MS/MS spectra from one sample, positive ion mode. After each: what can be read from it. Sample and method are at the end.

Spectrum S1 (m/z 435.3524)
109.1030 38
111.0825 55
137.0605 999 C8H9O2+
138.0630 48
151.0716 47
153.0533 45
159.0879 35
159.1162 33
163.0759 269 C10H11O2+
175.0755 79 C11H11O2+
177.0909 422 C11H13O2+
189.0910 40
189.1618 36
191.1062 332 C12H15O2+
192.1133 47
203.1069 93 C13H15O2+
205.1209 35
207.1019 103 C12H15O3+
217.1181 34
272.2128 34
397.3025 45
433.2989 34
ID: C27H47O4+; most likely C27H46O4 as [M+H]+. No structure assigned. (p = 0.92). Eluted at 576 s.

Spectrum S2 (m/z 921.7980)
109.0984 88
121.1012 104 C9H13+
135.1164 155 C10H15+
147.1155 212
149.1351 89
189.1635 246 C14H21+
191.1804 106 C14H23+
203.1799 346 C15H23+
207.1743 244 C14H23O+
217.1937 410
229.1923 82
231.2130 105
271.2453 81
285.2578 140 C21H33+
369.3163 100 C26H41O+
407.3654 372
408.3729 133
425.3769 999 C30H49O+
426.3853 263 C30H50O+•
443.3925 321
444.3841 83
471.3526 114
ID: Composition C60H105O6+; not identified further. (p = 1.00). Eluted at 657 s.

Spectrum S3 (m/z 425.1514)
158.0572 99
176.0324 125
181.0062 119
186.0544 478 C11H8NO2+
187.0570 180
199.0196 84
208.0612 999 C10H10NO4+
209.0699 102
218.0831 132 C15H10N2+•
222.0325 598 C11H9ClNO2+
224.0291 142
236.0462 223
254.0592 217
254.1017 188 C12H16NO5+
264.0417 155 C13H11ClNO3+
265.0501 108 C13H12ClNO3+•
297.1477 93 C19H21O3+
310.0888 113
319.0836 123 C16H16ClN2O3+
331.2089 117
350.0829 235
393.1199 103 C19H22ClN2O5+ loss of CH4O
ID: Best ion formula, uncertain: C20H26ClN2O6+. (p = 0.68). Eluted at 187 s.
Chance of each structure for C20H25ClN2O6 [M+H]+: CCOC(=O)C1=C(COCCN)NC(C)=C(C(=O)OC)C1c1c(O)cccc1Cl (in silico), p=0.05 | CCOC(=O)C1=C(COCCN)NC(C)=C(C(=O)OC)C1c1cccc(O)c1Cl, p=0.04 | CCOC(=O)C1=C(COCCN)NC(C)=C(C(=O)OC)C1c1ccc(O)cc1Cl (in silico), p=0.04 | none of these, p=0.87

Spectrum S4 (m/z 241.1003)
154.0647 275 C11H8N+ loss of C3H5NO2
155.0659 27
168.0585 115
172.0873 41
179.0592 39
180.0644 33
181.0317 37
181.0766 999 C12H9N2+ loss of C2H4O2
182.0788 84
199.0869 724 C12H11N2O+ loss of C2H2O
200.0908 99
209.0623 27
ID: C14H13N2O2+; most likely C14H12N2O2 as [M+H]+. No structure assigned. (p = 1.00). Eluted at 153 s.

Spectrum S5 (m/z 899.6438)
109.1042 52
120.0848 49
135.1137 49 C5H15N2O2+
135.1666 55
155.0720 62
201.1583 52
240.1473 46
252.1655 52
322.2554 76
339.2725 155
409.1630 133 C24H25O6+
414.2159 56
414.2988 999 C26H40NO3+
415.2553 53 C18H39O10+
415.3050 259
432.3157 289 C29H40N2O+•
433.3170 76
450.3203 103 C26H44NO5+
527.1282 47
533.8167 50
622.0247 53
636.0771 47
ID: Composition C52H87N2O10+; not identified further. (p = 1.00). Eluted at 324 s.
Chance of each structure for C26H43NO5 [2M+H]+: Glycoursodeoxycholic acid, CC(CCC(=O)NCC(=O)O)C1CCC2C3C(O)CC4CC(O)CCC4(C)C3CCC12C, p=0.30 | glycodeoxycholic acid, CC(CCC(=O)NCC(=O)O)C1CCC2C3CCC4CC(O)CCC4(C)C3CC(O)C12C, p=0.06 | Glycohyodeoxycholic acid, CC(CCC(=O)NCC(=O)O)C1CCC2C3CC(O)C4CC(O)CCC4(C)C3CCC12C, p=0.05 | none of these, p=0.59

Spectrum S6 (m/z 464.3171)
98.9817 23
109.1030 29
137.1323 22
149.0970 94 C10H13O+
165.0914 31
189.1273 89 C13H17O+
292.2987 999 C20H38N+
293.3031 282
310.3091 278
311.3120 49
390.2763 72 C20H41NO4P+ loss of C3H6O2
391.2832 20
446.3008 34
462.3897 21
464.3130 77 C23H47NO6P+ (precursor)
ID: C23H47NO6P+; most likely C23H46NO6P as [M+H]+. No structure assigned. (p = 0.96). Eluted at 471 s.
Chance of each structure for C23H46NO6P [M+H]+: CCCCCC=CCC=CCCCCCCCCNCCOP(=O)(O)OCC(O)CO (in silico), p=0.14 | none of these, p=0.86

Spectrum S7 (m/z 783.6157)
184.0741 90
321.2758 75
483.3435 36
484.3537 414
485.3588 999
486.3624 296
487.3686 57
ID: No confident match or formula. Eluted at 567 s.

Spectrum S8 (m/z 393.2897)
209.1286 87 C11H17N2O2+
210.1308 26
218.1288 36
275.1797 28
292.2045 192 C18H28O3+•
293.1878 66
302.1877 183 C19H26O3+•
303.1893 48
358.2428 21
376.1834 21
376.2599 999 C21H34N3O3+ loss of NH3
377.2617 169
378.2693 25
ID: C21H37N4O3+; most likely C21H33N3O3 as [M+NH4]+. No structure assigned. Likely class: Benzene and substituted derivatives. (p = 0.90). Eluted at 356 s.
Chance of each structure for C21H33N3O3 [M+NH4]+: CC(C)(C)C(=O)Nc1cc(NC(=O)C(C)(C)C)cc(NC(=O)C(C)(C)C)c1, p=0.58 | N-[3,5-bis(2-methylbutanoylamino)phenyl]-2-methylbutanamide, CCC(C)C(=O)Nc1cc(NC(=O)C(C)CC)cc(NC(=O)C(C)CC)c1, p=0.05 | none of these, p=0.37

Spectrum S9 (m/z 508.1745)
107.0459 56 C2H7N2O3+
151.0398 76 C8H7O3+
165.0559 61
227.0858 108 C18H11+
229.0592 59
251.0764 116 C9H15O8+
263.0781 81
265.0653 93
279.0872 66 C14H15O6+
281.0923 163 C16H13N2O3+
291.0717 181
299.1076 182 C21H15O2+
300.1004 77
309.0855 999 C14H15NO7+•
310.0931 213 C14H16NO7+
327.0951 504 C14H17NO8+•
328.0981 89
367.1433 114 C24H19N2O2+
444.1535 63
445.1570 70
468.2983 57
490.1662 101
ID: C26H26N3O8+; most likely C26H25N3O8 as [M+H]+. No structure assigned. (p = 0.94). Eluted at 211 s.

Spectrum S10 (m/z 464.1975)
137.0601 164 C8H9O2+
161.0368 30
175.0784 49
187.0876 33
203.0706 912 C12H11O3+
204.0712 121
206.0902 29
228.0475 49
229.0467 48
269.0802 39
273.2158 31
279.0771 28
287.0016 36
288.1595 999 C17H22NO3+
289.1650 192
297.0922 32
305.0151 31
323.0213 76
337.1993 27
345.9782 36
353.9508 28
ID: C23H30NO9+; most likely C23H29NO9 as [M+H]+. No structure assigned. (p = 0.95). Eluted at 192 s.
Chance of each structure for C23H29NO9 [M+H]+: COc1cc(C=CC=CC(=O)N2CCCCC2)ccc1OC1OC(C(=O)O)C(O)C(O)C1O (in silico), p=0.21 | COc1ccc(C=CC=CC(=O)N2CCCCC2)cc1OC1OC(C(=O)O)C(O)C(O)C1O (in silico), p=0.03 | none of these, p=0.76

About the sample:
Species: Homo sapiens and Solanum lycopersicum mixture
Mass spectrometer: maXis
Material: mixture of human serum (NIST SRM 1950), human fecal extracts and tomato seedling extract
Serum percent: 50
Extract: 70/30 methanol/water, SPE Oasis HLB
Project: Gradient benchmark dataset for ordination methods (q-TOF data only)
